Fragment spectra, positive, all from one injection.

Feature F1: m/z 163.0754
105.0335 = 10000 = C7H5O+ loss of C3H6O
107.0855 = 751 = C8H11+ loss of C2O2
117.0698 = 542 = C9H9+ loss of CH2O2
121.1010 = 536
139.9823 = 433
140.0295 = 405
145.0650 = 607 = C10H9O+ loss of H2O
145.1012 = 406
163.0754 = 3022 = C10H11O2+ (precursor)
Assignment: Ion formula C10H11O2+; adduct and structure open. Estimated probability 1.00. Eluted at 4.0 min.

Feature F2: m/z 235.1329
109.0649 = 497 = C7H9O+ loss of C7H10O2
123.0803 = 1052 = C8H11O+ loss of C6H8O2
147.1168 = 764 = C11H15+ loss of C3H4O3
151.0754 = 10000 = C9H11O2+ loss of C5H8O
175.1116 = 489 = C12H15O+ loss of C2H4O2
193.1221 = 437 = C12H17O2+ loss of C2H2O
235.1326 = 5767 = C14H19O3+ (precursor)
Assignment: Ion formula C14H19O3+; adduct and structure open. Estimated probability 0.99. Eluted at 4.2 min.

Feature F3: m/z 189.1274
55.0149 = 217
83.0855 = 349 = C6H11+ loss of C7H6O
91.0542 = 486 = C7H7+ loss of C6H10O
93.0696 = 422 = C7H9+ loss of C6H8O
105.0695 = 1074 = C8H9+ loss of C5H8O
107.0856 = 537 = C8H11+ loss of C5H6O
119.0856 = 1587 = C9H11+ loss of C4H6O
129.0694 = 397 = C10H9+ loss of C3H8O
131.0852 = 904 = C10H11+ loss of C3H6O
133.1009 = 807 = C10H13+ loss of C3H4O
143.0852 = 583 = C11H11+ loss of C2H6O
145.1007 = 1271 = C11H13+ loss of C2H4O
147.0799 = 591 = C10H11O+ loss of C3H6
147.1167 = 2401 = C11H15+ loss of C2H2O
156.0935 = 1653 = C12H12+•
159.1168 = 674 = C12H15+ loss of CH2O
161.0959 = 508 = C11H13O+ loss of C2H4
161.1320 = 348 = C12H17+ loss of CO
171.1166 = 2739 = C13H15+ loss of H2O
174.1039 = 919 = C12H14O+•
189.1272 = 10000 = C13H17O+ (precursor)
Assignment: Ion formula C13H17O+; adduct and structure open. Estimated probability 1.00. Eluted at 4.2 min.

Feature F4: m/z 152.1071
58.0657 = 100 = C3H8N+ loss of C6H6O
59.0734 = 115
94.0650 = 116 = C6H8N+ loss of C3H6O
95.0729 = 489
96.0807 = 2163 = C6H10N+ loss of C3H4O
107.0855 = 124 = C8H11+ loss of CH3NO
124.1122 = 1052 = C8H14N+ loss of CO
137.0833 = 202
152.1070 = 10000 = C9H14NO+ (precursor)
Assignment: Likely formula C9H13NO ([M+H]+, ion C9H14NO+). Estimated probability 0.86. Eluted at 4.2 min.

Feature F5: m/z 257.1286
201.1383 = 1141 = C13H17N2+ loss of C2O2
212.1066 = 1868 = C14H14NO+ loss of CH3NO
228.0898 = 1788 = C13H12N2O2+•
229.0993 = 2839
229.1336 = 7114 = C14H17N2O+ loss of CO
242.1057 = 1368 = C14H14N2O2+•
257.1290 = 10000 = C15H17N2O2+ (precursor)
Assignment: Ion formula C15H17N2O2+; adduct and structure open. Estimated probability 1.00. Eluted at 4.2 min.

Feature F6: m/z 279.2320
55.0547 = 1199 = C4H7+
67.0546 = 5498 = C5H7+
69.0702 = 2695 = C5H9+
79.0545 = 1145 = C6H7+
81.0701 = 8291 = C6H9+ loss of C12H22O2
83.0856 = 1342 = C6H11+ loss of C12H20O2
91.0543 = 934 = C7H7+ loss of C11H24O2
93.0698 = 2803 = C7H9+ loss of C11H22O2
95.0855 = 8032 = C7H11+ loss of C11H20O2
97.0648 = 689 = C6H9O+ loss of C12H22O
97.1013 = 1178 = C7H13+ loss of C11H18O2
105.0701 = 1116 = C8H9+ loss of C10H22O2
107.0858 = 2173 = C8H11+ loss of C10H20O2
109.1012 = 4810 = C8H13+ loss of C10H18O2
111.0806 = 620 = C7H11O+ loss of C11H20O
119.0857 = 596 = C9H11+ loss of C9H20O2
121.1013 = 2517 = C9H13+ loss of C9H18O2
123.1167 = 2236 = C9H15+ loss of C9H16O2
131.0853 = 1027 = C10H11+ loss of C8H20O2
133.1013 = 1404 = C10H13+ loss of C8H18O2
135.1167 = 2198 = C10H15+ loss of C8H16O2
137.0957 = 439 = C9H13O+ loss of C9H18O
137.1327 = 845 = C10H17+ loss of C8H14O2
145.1013 = 554 = C11H13+ loss of C7H18O2
147.1166 = 1409 = C11H15+ loss of C7H16O2
149.0236 = 590
149.1326 = 1271 = C11H17+ loss of C7H14O2
159.1171 = 845
161.1326 = 1226 = C12H17+ loss of C6H14O2
163.1477 = 579 = C12H19+ loss of C6H12O2
173.1327 = 1031
175.1484 = 526 = C13H19+ loss of C5H12O2
187.1482 = 489
243.2103 = 856 = C18H27+ loss of 2 H2O
261.2213 = 2849 = C18H29O+ loss of H2O
279.2318 = 10000 = C18H31O2+ (precursor)
Assignment: Ion formula C18H31O2+; adduct and structure open. Class: Fatty Acyls. Estimated probability 1.00. Eluted at 4.4 min.

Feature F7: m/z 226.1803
55.0547 = 1048 = C4H7+ loss of C9H17NO2
57.0703 = 684 = C4H9+ loss of C9H15NO2
67.0546 = 1224 = C5H7+ loss of C8H17NO2
69.0702 = 1042 = C5H9+ loss of C8H15NO2
71.0494 = 450 = C4H7O+ loss of C9H17NO
71.0857 = 824 = C5H11+ loss of C8H13NO2
79.0545 = 695 = C6H7+ loss of C7H17NO2
81.0700 = 2507 = C6H9+ loss of C7H15NO2
83.0856 = 2795 = C6H11+ loss of C7H13NO2
93.0698 = 1417 = C7H9+ loss of C6H15NO2
95.0855 = 2993 = C7H11+ loss of C6H13NO2
96.0807 = 439 = C6H10N+ loss of C7H14O2
97.0647 = 653 = C6H9O+ loss of C7H15NO
97.1012 = 1727 = C7H13+ loss of C6H11NO2
100.0754 = 463 = C5H10NO+ loss of C8H14O
107.0854 = 1986 = C8H11+ loss of C5H13NO2
109.1011 = 514 = C8H13+ loss of C5H11NO2
110.0967 = 466 = C7H12N+ loss of C6H12O2
111.0804 = 862 = C7H11O+ loss of C6H13NO
114.0912 = 613 = C6H12NO+ loss of C7H12O
121.1011 = 1602 = C9H13+ loss of C4H11NO2
123.1169 = 652 = C9H15+ loss of C4H9NO2
124.1120 = 778 = C8H14N+ loss of C5H10O2
124.1202 = 416
131.0857 = 589
135.1163 = 464 = C10H15+ loss of C3H9NO2
138.1279 = 408 = C9H16N+ loss of C4H8O2
163.1481 = 3284 = C12H19+ loss of CH5NO2
173.1319 = 966
180.1101 = 378
180.1746 = 7808 = C12H22N+ loss of CH2O2
181.1589 = 1263 = C12H21O+ loss of CH3NO
198.1845 = 897
208.1692 = 938
226.1802 = 10000 = C13H24NO2+ (precursor)
Assignment: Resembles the [M+H-H2O]+ spectrum of FA 13:1;O2 (m/z 227.1642); the precursor differs by +HN -O. (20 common, 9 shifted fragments) Ion formula C13H24NO2+. Likely change: O replaced by NH (such as acid to amide). The scaffold is a hypothesis. Eluted at 4.4 min.

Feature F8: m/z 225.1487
61.0289 = 496 = C2H5O2+ loss of C11H16O
69.0704 = 819 = C5H9+ loss of C8H12O3
71.0495 = 435 = C4H7O+ loss of C9H14O2
81.0701 = 887 = C6H9+ loss of C7H12O3
89.0597 = 638
95.0492 = 5127 = C6H7O+ loss of C7H14O2
95.0854 = 2463 = C7H11+ loss of C6H10O3
99.0441 = 531 = C5H7O2+ loss of C8H14O
107.0854 = 685 = C8H11+ loss of C5H10O3
109.0644 = 451 = C7H9O+ loss of C6H12O2
109.1011 = 2732 = C8H13+ loss of C5H8O3
119.0855 = 470 = C9H11+ loss of C4H10O3
121.0649 = 1018 = C8H9O+ loss of C5H12O2
123.0441 = 521 = C7H7O2+ loss of C6H14O
123.1168 = 10000 = C9H15+ loss of C4H6O3
133.1010 = 958 = C10H13+ loss of C3H8O3
135.1170 = 487 = C10H15+ loss of C3H6O3
137.0959 = 5195 = C9H13O+ loss of C4H8O2
151.1118 = 1721 = C10H15O+ loss of C3H6O2
161.0963 = 914 = C11H13O+ loss of C2H8O2
179.1064 = 8521 = C11H15O2+ loss of C2H6O
182.1392 = 449
183.1382 = 539 = C11H19O2+ loss of C2H2O
207.1365 = 609
208.0343 = 1327
225.1481 = 772 = C13H21O3+ (precursor)
Assignment: Ion formula C13H21O3+; adduct and structure open. Estimated probability 1.00. Eluted at 4.4 min.

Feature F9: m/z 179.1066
95.0491 = 10000 = C6H7O+ loss of C5H8O
95.0854 = 669 = C7H11+ loss of C4H4O2
133.1009 = 455 = C10H13+ loss of CH2O2
137.0961 = 1439 = C9H13O+ loss of C2H2O
151.1118 = 930 = C10H15O+ loss of CO
161.0960 = 551 = C11H13O+ loss of H2O
179.1066 = 3013 = C11H15O2+ (precursor)
Assignment: Ion formula C11H15O2+; adduct and structure open. Estimated probability 1.00. Eluted at 4.4 min.

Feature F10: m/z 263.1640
57.0704 = 231 = C4H9+
64.9777 = 185
81.0699 = 462 = C6H9+ loss of C10H14O3
83.0491 = 257 = C5H7O+ loss of C11H16O2
93.0697 = 189 = C7H9+ loss of C9H14O3
95.0490 = 257 = C6H7O+ loss of C10H16O2
97.0648 = 184 = C6H9O+ loss of C10H14O2
105.0698 = 453 = C8H9+ loss of C8H14O3
107.0852 = 220 = C8H11+ loss of C8H12O3
109.0649 = 279 = C7H9O+ loss of C9H14O2
111.0440 = 340 = C6H7O2+ loss of C10H16O
119.0854 = 879 = C9H11+ loss of C7H12O3
121.1011 = 180 = C9H13+ loss of C7H10O3
123.0801 = 173 = C8H11O+ loss of C8H12O2
125.0598 = 270 = C7H9O2+ loss of C9H14O
133.1010 = 749 = C10H13+ loss of C6H10O3
135.0805 = 528 = C9H11O+ loss of C7H12O2
137.0958 = 280 = C9H13O+ loss of C7H10O2
143.0858 = 394 = C11H11+ loss of C5H12O3
145.1012 = 231 = C11H13+ loss of C5H10O3
147.0804 = 1260 = C10H11O+ loss of C6H12O2
157.1012 = 338 = C12H13+ loss of C4H10O3
159.0807 = 177 = C11H11O+ loss of C5H12O2
159.1167 = 514 = C12H15+ loss of C4H8O3
161.0960 = 982 = C11H13O+ loss of C5H10O2
163.0751 = 346 = C10H11O2+ loss of C6H12O
175.1481 = 285 = C13H19+ loss of C3H4O3
185.1325 = 469 = C14H17+ loss of C2H6O3
189.0908 = 941 = C12H13O2+ loss of C4H10O
201.1279 = 159 = C14H17O+ loss of C2H6O2
203.1425 = 900 = C14H19O+ loss of C2H4O2
207.1014 = 1339 = C12H15O3+ loss of C4H8
215.2199 = 240
227.1431 = 285 = C16H19O+ loss of 2 H2O
245.1540 = 748 = C16H21O2+ loss of H2O
263.1641 = 10000 = C16H23O3+ (precursor)
Assignment: Ion formula C16H23O3+; adduct and structure open. Estimated probability 1.00. Eluted at 4.4 min.

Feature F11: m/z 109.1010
53.0390 = 594 = C4H5+ loss of C4H8
55.0547 = 959 = C4H7+ loss of C4H6
67.0546 = 10000 = C5H7+ loss of C3H6
67.9352 = 610
79.0545 = 1301 = C6H7+ loss of C2H6
81.0337 = 1074
81.0701 = 3625 = C6H9+ loss of C2H4
86.0064 = 1790
107.0856 = 431
109.1012 = 9580 = C8H13+ (precursor)
Assignment: Ion formula C8H13+; adduct and structure open. Estimated probability 1.00. Eluted at 4.4 min.

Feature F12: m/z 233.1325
51.0820 = 220
91.0542 = 4963 = C7H7+ loss of C11H10
105.0699 = 1942 = C8H9+ loss of C10H8
109.1019 = 202
117.0697 = 1758 = C9H9+ loss of C9H8
118.1273 = 213
129.0702 = 228 = C10H9+ loss of C8H8
131.0856 = 299 = C10H11+ loss of C8H6
145.1013 = 312 = C11H13+ loss of C7H4
155.0855 = 1458 = C12H11+ loss of C6H6
159.1189 = 226
163.0748 = 260
172.9646 = 239
173.1328 = 337
178.0777 = 409
187.1489 = 269
191.0856 = 1743 = C15H11+ loss of C3H6
204.0939 = 614 = C16H12+•
205.1015 = 1289 = C16H13+ loss of C2H4
215.1803 = 248
218.1098 = 1252 = C17H14+•
233.1327 = 10000 = C18H17+ (precursor)
Assignment: Ion formula C18H17+; adduct and structure open. Estimated probability 1.00. Eluted at 4.4 min.

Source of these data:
Source given for the study: environmental samples
Instrument: Q Exactive
Preparation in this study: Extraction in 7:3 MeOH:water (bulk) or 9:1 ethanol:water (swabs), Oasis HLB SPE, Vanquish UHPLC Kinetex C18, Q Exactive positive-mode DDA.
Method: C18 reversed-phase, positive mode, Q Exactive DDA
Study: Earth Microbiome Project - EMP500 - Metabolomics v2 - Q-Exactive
